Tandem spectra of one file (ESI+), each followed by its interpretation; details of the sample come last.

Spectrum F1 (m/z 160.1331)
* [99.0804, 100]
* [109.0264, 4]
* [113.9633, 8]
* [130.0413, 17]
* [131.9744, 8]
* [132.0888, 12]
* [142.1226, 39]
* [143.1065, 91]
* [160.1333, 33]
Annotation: The ion is C8H18NO2+. Confidence 1.00. Elutes at 2.4 min.
Assigned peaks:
m/z 99.0804 C6H11O+
m/z 142.1226 C8H16NO+
m/z 143.1065 C8H15O2+
m/z 160.1333 C8H18NO2+ (precursor)

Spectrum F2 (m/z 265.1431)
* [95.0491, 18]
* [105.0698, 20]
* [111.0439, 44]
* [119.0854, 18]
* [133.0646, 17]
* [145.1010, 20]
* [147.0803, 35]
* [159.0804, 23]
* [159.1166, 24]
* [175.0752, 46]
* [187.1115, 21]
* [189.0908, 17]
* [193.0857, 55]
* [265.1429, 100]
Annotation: The ion is C15H21O4+. Confidence 1.00. Elutes at 2.5 min.
Assigned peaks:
m/z 95.0491 C6H7O+
m/z 105.0698 C8H9+
m/z 111.0439 C6H7O2+
m/z 119.0854 C9H11+
m/z 133.0646 C9H9O+
m/z 145.1010 C11H13+
m/z 147.0803 C10H11O+
m/z 159.0804 C11H11O+
m/z 159.1166 C12H15+
m/z 175.0752 C11H11O2+
m/z 187.1115 C13H15O+
m/z 189.0908 C12H13O2+
m/z 193.0857 C11H13O3+
m/z 265.1429 C15H21O4+ (precursor)

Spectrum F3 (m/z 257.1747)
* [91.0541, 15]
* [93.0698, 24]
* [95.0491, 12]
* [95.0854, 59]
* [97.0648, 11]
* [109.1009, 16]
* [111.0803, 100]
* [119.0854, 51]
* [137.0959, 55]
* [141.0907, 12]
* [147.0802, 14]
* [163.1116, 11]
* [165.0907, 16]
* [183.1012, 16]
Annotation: The ion is C14H25O4+. Confidence 0.96. Elutes at 2.6 min.
Assigned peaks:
m/z 91.0541 C7H7+
m/z 93.0698 C7H9+
m/z 95.0491 C6H7O+
m/z 95.0854 C7H11+
m/z 97.0648 C6H9O+
m/z 109.1009 C8H13+
m/z 111.0803 C7H11O+
m/z 119.0854 C9H11+
m/z 137.0959 C9H13O+
m/z 141.0907 C8H13O2+
m/z 163.1116 C11H15O+
m/z 183.1012 C10H15O3+

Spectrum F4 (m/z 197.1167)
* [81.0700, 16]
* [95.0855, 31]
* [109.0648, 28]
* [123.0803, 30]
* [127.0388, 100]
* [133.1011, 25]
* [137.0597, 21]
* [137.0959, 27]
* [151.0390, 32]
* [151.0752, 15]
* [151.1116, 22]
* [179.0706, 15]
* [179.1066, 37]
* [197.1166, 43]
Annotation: The ion is C11H17O3+. Confidence 1.00. Elutes at 2.7 min.
Assigned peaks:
m/z 81.0700 C6H9+
m/z 95.0855 C7H11+
m/z 109.0648 C7H9O+
m/z 127.0388 C6H7O3+
m/z 133.1011 C10H13+
m/z 137.0597 C8H9O2+
m/z 137.0959 C9H13O+
m/z 151.0752 C9H11O2+
m/z 151.1116 C10H15O+
m/z 179.1066 C11H15O2+
m/z 197.1166 C11H17O3+ (precursor)

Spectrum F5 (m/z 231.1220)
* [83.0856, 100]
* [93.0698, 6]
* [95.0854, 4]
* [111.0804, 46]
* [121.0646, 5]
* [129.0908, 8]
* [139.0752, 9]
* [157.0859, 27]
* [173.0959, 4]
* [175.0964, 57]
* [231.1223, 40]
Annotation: The ion is C11H19O5+. Confidence 0.99. Elutes at 2.5 min.
Assigned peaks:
m/z 83.0856 C6H11+
m/z 93.0698 C7H9+
m/z 95.0854 C7H11+
m/z 111.0804 C7H11O+
m/z 121.0646 C8H9O+
m/z 129.0908 C7H13O2+
m/z 139.0752 C8H11O2+
m/z 157.0859 C8H13O3+
m/z 175.0964 C8H15O4+
m/z 231.1223 C11H19O5+ (precursor)
Chance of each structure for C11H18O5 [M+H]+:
0.24 8-(oxiran-2-ylmethoxy)-8-oxooctanoic acid, O=C(O)CCCCCCC(=O)OCC1CO1
0.03 O=C1CCCCCCC(=O)OC(CO)CO1 (in silico)
0.73 none of these

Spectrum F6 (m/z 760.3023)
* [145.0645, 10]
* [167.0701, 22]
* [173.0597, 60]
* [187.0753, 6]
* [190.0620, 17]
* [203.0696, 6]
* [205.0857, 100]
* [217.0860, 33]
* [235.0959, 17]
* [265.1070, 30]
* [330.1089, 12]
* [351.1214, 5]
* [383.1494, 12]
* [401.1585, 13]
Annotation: C34H46O18, seen as [M+NH4]+. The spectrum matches Eleutheroside E, COc1cc(C2OCC3C(c4cc(OC)c(OC5OC(CO)C(O)C(O)C5O)c(OC)c4)OCC23)cc(OC)c1OC1OC(CO)C(O)C(O)C1O (MSI level 2). Isomers are not excluded. Elutes at 2.7 min.
Assigned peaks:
m/z 167.0701 C9H11O3+
m/z 173.0597 C11H9O2+
m/z 190.0620 C11H10O3+•
m/z 203.0696 C12H11O3+
m/z 205.0857 C12H13O3+
m/z 217.0860 C13H13O3+
m/z 235.0959 C13H15O4+
m/z 265.1070 C14H17O5+
m/z 330.1089 C18H18O6+•
m/z 351.1214 C21H19O5+
m/z 383.1494 C22H23O6+
m/z 401.1585 C22H25O7+

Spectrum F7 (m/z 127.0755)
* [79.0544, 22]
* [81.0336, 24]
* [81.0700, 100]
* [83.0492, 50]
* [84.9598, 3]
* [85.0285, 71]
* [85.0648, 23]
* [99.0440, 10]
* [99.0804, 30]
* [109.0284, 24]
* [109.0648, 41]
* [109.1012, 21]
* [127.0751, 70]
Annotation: The ion is C7H11O2+. Confidence 1.00. Elutes at 2.4 min.
Assigned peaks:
m/z 79.0544 C6H7+
m/z 81.0336 C5H5O+
m/z 81.0700 C6H9+
m/z 83.0492 C5H7O+
m/z 85.0285 C4H5O2+
m/z 85.0648 C5H9O+
m/z 99.0440 C5H7O2+
m/z 99.0804 C6H11O+
m/z 109.0648 C7H9O+
m/z 127.0751 C7H11O2+ (precursor)

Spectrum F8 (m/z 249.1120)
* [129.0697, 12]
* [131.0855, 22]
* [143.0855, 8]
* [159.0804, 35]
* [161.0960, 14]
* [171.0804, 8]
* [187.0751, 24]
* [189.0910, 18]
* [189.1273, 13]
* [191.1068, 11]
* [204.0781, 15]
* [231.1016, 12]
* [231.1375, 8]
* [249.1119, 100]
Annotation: The ion is C14H17O4+. Confidence 1.00. Elutes at 2.4 min.
Assigned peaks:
m/z 129.0697 C10H9+
m/z 131.0855 C10H11+
m/z 143.0855 C11H11+
m/z 159.0804 C11H11O+
m/z 161.0960 C11H13O+
m/z 171.0804 C12H11O+
m/z 187.0751 C12H11O2+
m/z 189.0910 C12H13O2+
m/z 191.1068 C12H15O2+
m/z 204.0781 C12H12O3+•
m/z 231.1016 C14H15O3+
m/z 249.1119 C14H17O4+ (precursor)

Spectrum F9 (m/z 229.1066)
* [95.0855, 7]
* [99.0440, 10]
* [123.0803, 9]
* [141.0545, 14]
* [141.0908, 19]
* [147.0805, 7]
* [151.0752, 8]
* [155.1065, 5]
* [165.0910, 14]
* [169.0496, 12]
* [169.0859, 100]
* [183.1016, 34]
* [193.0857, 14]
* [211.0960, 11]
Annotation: The ion is C11H17O5+. Confidence 1.00. Elutes at 2.6 min.
Assigned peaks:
m/z 95.0855 C7H11+
m/z 99.0440 C5H7O2+
m/z 141.0545 C7H9O3+
m/z 141.0908 C8H13O2+
m/z 147.0805 C10H11O+
m/z 151.0752 C9H11O2+
m/z 155.1065 C9H15O2+
m/z 165.0910 C10H13O2+
m/z 169.0496 C8H9O4+
m/z 169.0859 C9H13O3+
m/z 183.1016 C10H15O3+
m/z 193.0857 C11H13O3+
m/z 211.0960 C11H15O4+

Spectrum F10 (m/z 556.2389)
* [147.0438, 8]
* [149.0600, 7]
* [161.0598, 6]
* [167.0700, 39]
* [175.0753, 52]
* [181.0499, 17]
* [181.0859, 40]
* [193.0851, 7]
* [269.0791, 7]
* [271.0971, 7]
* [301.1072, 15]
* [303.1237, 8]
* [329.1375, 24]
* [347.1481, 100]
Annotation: Likely formula C26H34O12 ([M+NH4]+, ion C26H38NO12+). Likely class: 2-arylbenzofuran flavonoids. Confidence 0.96. Elutes at 2.5 min.
Assigned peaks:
m/z 147.0438 C9H7O2+
m/z 149.0600 C9H9O2+
m/z 161.0598 C10H9O2+
m/z 167.0700 C9H11O3+
m/z 175.0753 C11H11O2+
m/z 181.0499 C9H9O4+
m/z 181.0859 C10H13O3+
m/z 193.0851 C11H13O3+
m/z 271.0971 C16H15O4+
m/z 301.1072 C17H17O5+
m/z 303.1237 C17H19O5+
m/z 329.1375 C19H21O5+
m/z 347.1481 C19H23O6+

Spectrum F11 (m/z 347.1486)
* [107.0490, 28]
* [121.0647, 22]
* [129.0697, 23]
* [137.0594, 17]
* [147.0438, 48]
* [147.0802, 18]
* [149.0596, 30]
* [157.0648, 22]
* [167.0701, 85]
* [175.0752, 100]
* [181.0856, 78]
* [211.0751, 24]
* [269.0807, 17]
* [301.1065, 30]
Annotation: The ion is C19H23O6+. Confidence 1.00. Elutes at 2.5 min.
Assigned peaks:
m/z 107.0490 C7H7O+
m/z 121.0647 C8H9O+
m/z 129.0697 C10H9+
m/z 137.0594 C8H9O2+
m/z 147.0438 C9H7O2+
m/z 147.0802 C10H11O+
m/z 149.0596 C9H9O2+
m/z 157.0648 C11H9O+
m/z 167.0701 C9H11O3+
m/z 175.0752 C11H11O2+
m/z 181.0856 C10H13O3+
m/z 211.0751 C14H11O2+
m/z 269.0807 C16H13O4+
m/z 301.1065 C17H17O5+

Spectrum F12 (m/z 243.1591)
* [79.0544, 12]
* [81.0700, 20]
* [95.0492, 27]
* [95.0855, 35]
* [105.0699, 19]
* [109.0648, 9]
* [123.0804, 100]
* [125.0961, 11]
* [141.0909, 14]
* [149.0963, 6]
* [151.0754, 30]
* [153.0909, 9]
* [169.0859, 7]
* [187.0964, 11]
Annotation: Likely formula C13H22O4 ([M+H]+, ion C13H23O4+). Confidence 0.89. Elutes at 2.4 min.
Assigned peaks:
m/z 79.0544 C6H7+
m/z 81.0700 C6H9+
m/z 95.0492 C6H7O+
m/z 95.0855 C7H11+
m/z 105.0699 C8H9+
m/z 109.0648 C7H9O+
m/z 141.0909 C8H13O2+
m/z 149.0963 C10H13O+
m/z 153.0909 C9H13O2+
m/z 169.0859 C9H13O3+
m/z 187.0964 C9H15O4+

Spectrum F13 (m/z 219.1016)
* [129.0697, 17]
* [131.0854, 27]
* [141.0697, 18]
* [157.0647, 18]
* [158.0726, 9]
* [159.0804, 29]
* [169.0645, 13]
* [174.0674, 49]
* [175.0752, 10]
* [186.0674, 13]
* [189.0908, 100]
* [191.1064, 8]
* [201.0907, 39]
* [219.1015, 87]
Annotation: The ion is C13H15O3+. Confidence 1.00. Elutes at 2.7 min.
Assigned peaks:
m/z 129.0697 C10H9+
m/z 131.0854 C10H11+
m/z 141.0697 C11H9+
m/z 157.0647 C11H9O+
m/z 159.0804 C11H11O+
m/z 169.0645 C12H9O+
m/z 174.0674 C11H10O2+•
m/z 175.0752 C11H11O2+
m/z 186.0674 C12H10O2+•
m/z 189.0908 C12H13O2+
m/z 191.1064 C12H15O2+
m/z 201.0907 C13H13O2+
m/z 219.1015 C13H15O3+ (precursor)

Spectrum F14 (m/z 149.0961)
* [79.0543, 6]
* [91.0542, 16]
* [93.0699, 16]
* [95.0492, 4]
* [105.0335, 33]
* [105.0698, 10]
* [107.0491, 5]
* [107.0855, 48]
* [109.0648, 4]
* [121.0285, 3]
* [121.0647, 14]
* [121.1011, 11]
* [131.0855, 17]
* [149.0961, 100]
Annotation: The ion is C10H13O+. Confidence 1.00. Elutes at 2.4 min.
Assigned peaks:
m/z 79.0543 C6H7+
m/z 91.0542 C7H7+
m/z 93.0699 C7H9+
m/z 95.0492 C6H7O+
m/z 105.0335 C7H5O+
m/z 105.0698 C8H9+
m/z 107.0491 C7H7O+
m/z 107.0855 C8H11+
m/z 109.0648 C7H9O+
m/z 121.0647 C8H9O+
m/z 131.0855 C10H11+
m/z 149.0961 C10H13O+ (precursor)

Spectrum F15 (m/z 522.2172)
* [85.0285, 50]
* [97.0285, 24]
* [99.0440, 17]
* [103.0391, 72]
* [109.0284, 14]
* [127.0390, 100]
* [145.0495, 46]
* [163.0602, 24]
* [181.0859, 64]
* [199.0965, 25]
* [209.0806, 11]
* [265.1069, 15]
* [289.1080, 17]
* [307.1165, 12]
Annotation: Likely formula C22H32O13 ([M+NH4]+, ion C22H36NO13+). Confidence 0.99. Elutes at 2.4 min.
Assigned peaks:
m/z 85.0285 C4H5O2+
m/z 97.0285 C5H5O2+
m/z 99.0440 C5H7O2+
m/z 103.0391 C4H7O3+
m/z 109.0284 C6H5O2+
m/z 127.0390 C6H7O3+
m/z 145.0495 C6H9O4+
m/z 163.0602 C6H11O5+
m/z 181.0859 C10H13O3+
m/z 199.0965 C10H15O4+
m/z 209.0806 C11H13O4+
m/z 265.1069 C14H17O5+

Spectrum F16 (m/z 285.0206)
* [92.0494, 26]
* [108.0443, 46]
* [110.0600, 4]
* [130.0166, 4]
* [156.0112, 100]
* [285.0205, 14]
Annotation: Putatively Sulfachloropyridazine (C10H9ClN4O2S, [M+H]+): Nc1ccc(S(=O)(=O)Nc2ccc(Cl)nn2)cc1. Compound class: Benzenoids / Benzene and substituted derivatives. Elutes at 2.7 min.
Assigned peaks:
m/z 92.0494 C6H6N+ (*c1ccc(N)cc1)
m/z 108.0443 C6H6NO+
m/z 110.0600 C6H8NO+
m/z 130.0166 C4H5ClN3+ (*Nc1ccc(Cl)nn1)
m/z 156.0112 C6H6NO2S+ (*S(=O)(=O)c1ccc(N)cc1)
m/z 285.0205 C10H10ClN4O2S+ (precursor)

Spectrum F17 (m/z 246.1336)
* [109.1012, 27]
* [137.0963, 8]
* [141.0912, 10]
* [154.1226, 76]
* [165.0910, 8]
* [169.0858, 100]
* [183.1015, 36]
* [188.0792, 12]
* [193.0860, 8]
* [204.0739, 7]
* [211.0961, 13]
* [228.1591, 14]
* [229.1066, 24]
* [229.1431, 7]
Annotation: The ion is C11H20NO5+. Confidence 0.93. Elutes at 2.5 min.
Assigned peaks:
m/z 109.1012 C8H13+
m/z 137.0963 C9H13O+
m/z 141.0912 C8H13O2+
m/z 154.1226 C9H16NO+
m/z 165.0910 C10H13O2+
m/z 169.0858 C9H13O3+
m/z 183.1015 C10H15O3+
m/z 193.0860 C11H13O3+
m/z 211.0961 C11H15O4+
m/z 229.1066 C11H17O5+

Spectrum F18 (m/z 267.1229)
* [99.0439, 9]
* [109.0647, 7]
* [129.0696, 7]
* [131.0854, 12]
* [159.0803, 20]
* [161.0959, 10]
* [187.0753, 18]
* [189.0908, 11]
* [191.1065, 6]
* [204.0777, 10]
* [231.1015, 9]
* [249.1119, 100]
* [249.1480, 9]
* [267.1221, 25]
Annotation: Likely formula C14H18O5 ([M+H]+, ion C14H19O5+). Confidence 0.91. Elutes at 2.7 min.
Assigned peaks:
m/z 99.0439 C5H7O2+
m/z 109.0647 C7H9O+
m/z 129.0696 C10H9+
m/z 131.0854 C10H11+
m/z 159.0803 C11H11O+
m/z 161.0959 C11H13O+
m/z 187.0753 C12H11O2+
m/z 189.0908 C12H13O2+
m/z 191.1065 C12H15O2+
m/z 231.1015 C14H15O3+
m/z 249.1119 C14H17O4+
m/z 267.1221 C14H19O5+ (precursor)

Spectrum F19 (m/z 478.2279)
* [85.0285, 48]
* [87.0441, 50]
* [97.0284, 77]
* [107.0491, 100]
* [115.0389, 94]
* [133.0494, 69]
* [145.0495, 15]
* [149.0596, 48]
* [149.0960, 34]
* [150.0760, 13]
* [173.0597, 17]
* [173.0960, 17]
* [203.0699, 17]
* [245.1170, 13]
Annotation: [M+NH4]+ of C21H32O11; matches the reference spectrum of CC(CCc1ccc(O)cc1)OC1OC(COC2OCC(O)(CO)C2O)C(O)C(O)C1O. Stereochemistry is not determined. (Lipids and lipid-like molecules / Fatty Acyls). Elutes at 2.6 min.
Assigned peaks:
m/z 85.0285 C4H5O2+
m/z 87.0441 C4H7O2+
m/z 97.0284 C5H5O2+
m/z 107.0491 C7H7O+
m/z 115.0389 C5H7O3+
m/z 133.0494 C5H9O4+
m/z 145.0495 C6H9O4+
m/z 149.0596 C9H9O2+
m/z 149.0960 C10H13O+
m/z 150.0760 C5H12NO4+
m/z 173.0597 C11H9O2+
m/z 173.0960 C12H13O+
m/z 203.0699 C12H11O3+
m/z 245.1170 C15H17O3+

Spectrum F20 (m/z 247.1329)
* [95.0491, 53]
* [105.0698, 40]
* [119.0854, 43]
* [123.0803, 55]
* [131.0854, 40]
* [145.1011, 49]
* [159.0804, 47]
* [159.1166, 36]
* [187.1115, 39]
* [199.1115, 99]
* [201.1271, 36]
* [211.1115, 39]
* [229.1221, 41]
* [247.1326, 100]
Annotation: The ion is C15H19O3+. Confidence 1.00. Elutes at 2.5 min.
Assigned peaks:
m/z 95.0491 C6H7O+
m/z 105.0698 C8H9+
m/z 119.0854 C9H11+
m/z 131.0854 C10H11+
m/z 145.1011 C11H13+
m/z 159.0804 C11H11O+
m/z 159.1166 C12H15+
m/z 187.1115 C13H15O+
m/z 199.1115 C14H15O+
m/z 201.1271 C14H17O+
m/z 211.1115 C15H15O+
m/z 229.1221 C15H17O2+
m/z 247.1326 C15H19O3+ (precursor)

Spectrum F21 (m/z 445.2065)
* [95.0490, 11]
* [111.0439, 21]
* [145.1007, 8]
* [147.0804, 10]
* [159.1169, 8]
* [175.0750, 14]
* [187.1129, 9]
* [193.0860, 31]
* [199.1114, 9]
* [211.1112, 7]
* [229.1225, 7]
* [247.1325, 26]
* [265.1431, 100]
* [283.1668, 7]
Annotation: [M+H]+ of C21H32O10; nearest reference CC(C=CC1(O)C2(C)COC1(C)CC(OC1OC(CO)C(O)C(O)C1O)C2)=CC(=O)O, or a close isomer. Elutes at 2.5 min.
Assigned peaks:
m/z 95.0490 C6H7O+
m/z 111.0439 C6H7O2+
m/z 145.1007 C11H13+
m/z 147.0804 C10H11O+
m/z 159.1169 C12H15+
m/z 175.0750 C11H11O2+
m/z 193.0860 C11H13O3+
m/z 199.1114 C14H15O+
m/z 211.1112 C15H15O+
m/z 229.1225 C15H17O2+
m/z 247.1325 C15H19O3+
m/z 265.1431 C15H21O4+

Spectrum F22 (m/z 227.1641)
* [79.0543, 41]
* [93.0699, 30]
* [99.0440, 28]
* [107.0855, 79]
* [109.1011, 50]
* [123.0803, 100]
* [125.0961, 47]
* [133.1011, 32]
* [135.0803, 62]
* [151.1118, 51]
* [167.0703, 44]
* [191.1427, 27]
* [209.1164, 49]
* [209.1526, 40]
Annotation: Likely formula C13H22O3 ([M+H]+, ion C13H23O3+). Confidence 0.97. Elutes at 2.6 min.
Assigned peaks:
m/z 79.0543 C6H7+
m/z 93.0699 C7H9+
m/z 99.0440 C5H7O2+
m/z 107.0855 C8H11+
m/z 109.1011 C8H13+
m/z 133.1011 C10H13+
m/z 151.1118 C10H15O+
m/z 191.1427 C13H19O+
m/z 209.1526 C13H21O2+

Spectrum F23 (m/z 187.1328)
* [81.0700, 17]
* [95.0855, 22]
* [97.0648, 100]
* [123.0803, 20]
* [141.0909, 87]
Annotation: The ion is C10H19O3+. Confidence 1.00. Elutes at 2.7 min.
Assigned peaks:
m/z 81.0700 C6H9+
m/z 95.0855 C7H11+
m/z 97.0648 C6H9O+
m/z 141.0909 C8H13O2+

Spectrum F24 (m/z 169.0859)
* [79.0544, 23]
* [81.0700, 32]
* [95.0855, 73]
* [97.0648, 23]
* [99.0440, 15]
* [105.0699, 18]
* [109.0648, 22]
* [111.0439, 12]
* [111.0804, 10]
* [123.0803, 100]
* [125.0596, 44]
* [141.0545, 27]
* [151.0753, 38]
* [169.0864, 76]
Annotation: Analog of Terrein (CCCC1CC(=O)C(=O)C1=O); mass difference +14.0157, +CH2. Likely C9H12O3, observed as [M+H]+. The scaffold is a hypothesis. Elutes at 2.4 min.
Assigned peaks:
m/z 79.0544 C6H7+
m/z 81.0700 C6H9+
m/z 95.0855 C7H11+
m/z 97.0648 C6H9O+
m/z 99.0440 C5H7O2+
m/z 105.0699 C8H9+
m/z 109.0648 C7H9O+
m/z 111.0439 C6H7O2+
m/z 111.0804 C7H11O+
m/z 125.0596 C7H9O2+
m/z 151.0753 C9H11O2+
m/z 169.0864 C9H13O3+ (precursor)

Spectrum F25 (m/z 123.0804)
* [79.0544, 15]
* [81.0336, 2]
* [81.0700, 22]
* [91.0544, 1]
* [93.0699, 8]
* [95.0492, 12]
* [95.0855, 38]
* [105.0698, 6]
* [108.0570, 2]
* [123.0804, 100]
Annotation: The ion is C8H11O+. Confidence 1.00. Elutes at 2.4 min.
Assigned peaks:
m/z 79.0544 C6H7+
m/z 81.0336 C5H5O+
m/z 81.0700 C6H9+
m/z 93.0699 C7H9+
m/z 95.0492 C6H7O+
m/z 95.0855 C7H11+
m/z 105.0698 C8H9+

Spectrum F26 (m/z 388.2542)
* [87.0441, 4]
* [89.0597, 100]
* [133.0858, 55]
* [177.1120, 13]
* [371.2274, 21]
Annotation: Best structure, with high confidence: Octaethylene glycol, OCCOCCOCCOCCOCCOCCOCCOCCO (C16H34O9, [M+NH4]+). Confidence 0.91. Elutes at 2.4 min.
Assigned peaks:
m/z 87.0441 C4H7O2+
m/z 89.0597 C4H9O2+ (*CCOCCO)
m/z 133.0858 C6H13O3+ (*CCOCCOCCO)
m/z 177.1120 C8H17O4+ (*CCOCCOCCOCCO)
m/z 371.2274 C16H35O9+
Chance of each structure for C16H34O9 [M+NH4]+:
0.91 Octaethylene glycol, OCCOCCOCCOCCOCCOCCOCCOCCO
0.09 none of these

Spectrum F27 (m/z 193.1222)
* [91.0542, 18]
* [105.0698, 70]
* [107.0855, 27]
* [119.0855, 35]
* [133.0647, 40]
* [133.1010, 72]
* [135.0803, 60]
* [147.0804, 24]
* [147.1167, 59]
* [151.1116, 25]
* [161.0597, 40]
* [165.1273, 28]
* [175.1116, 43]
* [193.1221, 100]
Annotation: The ion is C12H17O2+. Confidence 0.99. Elutes at 2.6 min.
Assigned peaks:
m/z 91.0542 C7H7+
m/z 105.0698 C8H9+
m/z 107.0855 C8H11+
m/z 119.0855 C9H11+
m/z 133.0647 C9H9O+
m/z 133.1010 C10H13+
m/z 147.0804 C10H11O+
m/z 147.1167 C11H15+
m/z 151.1116 C10H15O+
m/z 165.1273 C11H17O+
m/z 175.1116 C12H15O+
m/z 193.1221 C12H17O2+ (precursor)

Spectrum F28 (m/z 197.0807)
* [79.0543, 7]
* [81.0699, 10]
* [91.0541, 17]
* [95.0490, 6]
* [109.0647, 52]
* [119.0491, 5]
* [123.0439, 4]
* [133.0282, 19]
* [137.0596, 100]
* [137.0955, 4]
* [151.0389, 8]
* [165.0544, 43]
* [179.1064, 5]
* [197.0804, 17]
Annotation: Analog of 1-(2-hydroxy-4,6-dimethoxyphenyl)-2-methoxyethan-1-one (COCC(=O)c1c(O)cc(OC)cc1OC); mass difference -30.0106, -CH2O. Likely C10H12O4, observed as [M+H]+. The link is tentative. Elutes at 2.6 min.
Assigned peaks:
m/z 79.0543 C6H7+
m/z 81.0699 C6H9+
m/z 91.0541 C7H7+
m/z 95.0490 C6H7O+
m/z 109.0647 C7H9O+
m/z 123.0439 C7H7O2+
m/z 133.0282 C8H5O2+
m/z 137.0596 C8H9O2+
m/z 151.0389 C8H7O3+
m/z 165.0544 C9H9O3+
m/z 197.0804 C10H13O4+ (precursor)

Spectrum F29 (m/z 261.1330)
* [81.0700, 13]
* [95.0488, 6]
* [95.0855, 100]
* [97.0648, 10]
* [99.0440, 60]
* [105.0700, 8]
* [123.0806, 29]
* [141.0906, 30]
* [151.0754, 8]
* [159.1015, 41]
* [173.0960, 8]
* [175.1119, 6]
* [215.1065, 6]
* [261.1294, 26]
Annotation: Best ion formula, uncertain: C12H21O6+. Confidence 0.65. Elutes at 2.4 min.
Assigned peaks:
m/z 81.0700 C6H9+
m/z 95.0488 C6H7O+
m/z 95.0855 C7H11+
m/z 97.0648 C6H9O+
m/z 99.0440 C5H7O2+
m/z 105.0700 C8H9+
m/z 141.0906 C8H13O2+
m/z 151.0754 C9H11O2+
m/z 159.1015 C8H15O3+

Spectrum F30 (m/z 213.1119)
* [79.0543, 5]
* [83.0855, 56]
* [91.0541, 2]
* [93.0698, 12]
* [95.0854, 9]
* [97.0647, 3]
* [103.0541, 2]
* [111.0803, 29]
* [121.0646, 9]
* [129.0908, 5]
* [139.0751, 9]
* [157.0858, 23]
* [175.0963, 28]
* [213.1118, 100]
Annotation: The ion is C11H17O4+. Confidence 0.99. Elutes at 2.6 min.
Assigned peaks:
m/z 79.0543 C6H7+
m/z 83.0855 C6H11+
m/z 93.0698 C7H9+
m/z 95.0854 C7H11+
m/z 97.0647 C6H9O+
m/z 111.0803 C7H11O+
m/z 121.0646 C8H9O+
m/z 129.0908 C7H13O2+
m/z 139.0751 C8H11O2+
m/z 157.0858 C8H13O3+
m/z 175.0963 C8H15O4+
m/z 213.1118 C11H17O4+ (precursor)

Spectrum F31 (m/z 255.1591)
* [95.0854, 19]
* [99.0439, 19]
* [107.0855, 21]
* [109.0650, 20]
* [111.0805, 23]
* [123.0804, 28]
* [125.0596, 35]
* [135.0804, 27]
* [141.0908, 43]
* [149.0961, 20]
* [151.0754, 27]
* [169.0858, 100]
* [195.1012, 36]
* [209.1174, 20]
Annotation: The ion is C14H23O4+. Confidence 0.97. Elutes at 2.6 min.
Assigned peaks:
m/z 95.0854 C7H11+
m/z 99.0439 C5H7O2+
m/z 107.0855 C8H11+
m/z 109.0650 C7H9O+
m/z 111.0805 C7H11O+
m/z 125.0596 C7H9O2+
m/z 141.0908 C8H13O2+
m/z 149.0961 C10H13O+
m/z 151.0754 C9H11O2+
m/z 169.0858 C9H13O3+
m/z 195.1012 C11H15O3+
m/z 209.1174 C12H17O3+

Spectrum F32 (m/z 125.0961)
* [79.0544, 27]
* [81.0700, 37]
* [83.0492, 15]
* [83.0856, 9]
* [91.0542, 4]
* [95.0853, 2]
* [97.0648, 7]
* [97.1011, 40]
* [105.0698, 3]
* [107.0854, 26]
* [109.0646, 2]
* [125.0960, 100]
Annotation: The ion is C8H13O+. May be an in-source fragment. Confidence 1.00. Elutes at 2.7 min.
Assigned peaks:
m/z 79.0544 C6H7+
m/z 81.0700 C6H9+
m/z 83.0492 C5H7O+
m/z 83.0856 C6H11+
m/z 91.0542 C7H7+
m/z 97.0648 C6H9O+
m/z 97.1011 C7H13+
m/z 107.0854 C8H11+
m/z 109.0646 C7H9O+

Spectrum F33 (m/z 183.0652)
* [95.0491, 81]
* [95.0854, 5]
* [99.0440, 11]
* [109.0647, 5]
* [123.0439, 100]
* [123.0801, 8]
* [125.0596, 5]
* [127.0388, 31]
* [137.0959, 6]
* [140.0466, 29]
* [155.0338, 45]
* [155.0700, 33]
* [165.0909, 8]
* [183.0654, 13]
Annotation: Likely formula C9H10O4 ([M+H]+, ion C9H11O4+). Confidence 0.95. Elutes at 2.7 min.
Assigned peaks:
m/z 95.0491 C6H7O+
m/z 95.0854 C7H11+
m/z 99.0440 C5H7O2+
m/z 109.0647 C7H9O+
m/z 123.0439 C7H7O2+
m/z 125.0596 C7H9O2+
m/z 127.0388 C6H7O3+
m/z 140.0466 C7H8O3+•
m/z 155.0338 C7H7O4+
m/z 155.0700 C8H11O3+
m/z 183.0654 C9H11O4+ (precursor)
Chance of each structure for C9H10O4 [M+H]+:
0.23 Syringaldehyde, COc1cc(C=O)cc(OC)c1O
0.13 3-ethyl-2-hydroxy-5-methoxycyclohexa-2,5-diene-1,4-dione, CCC1=C(O)C(=O)C=C(OC)C1=O
0.12 2-ethoxy-5-methoxycyclohexa-2,5-diene-1,4-dione, CCOC1=CC(=O)C(OC)=CC1=O
0.04 2-ethoxy-6-methoxycyclohexa-2,5-diene-1,4-dione, CCOC1=CC(=O)C=C(OC)C1=O
0.04 4-methoxy-5-(oxolan-2-ylidene)furan-2-one, COC1=CC(=O)OC1=C1CCCO1
0.44 none of these

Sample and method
Source given for the study: Homo sapiens
Acquired on: Q Exactive
Setting: house
Material: surface swab
Extract: ethanol
Title: Homechem LCMS data
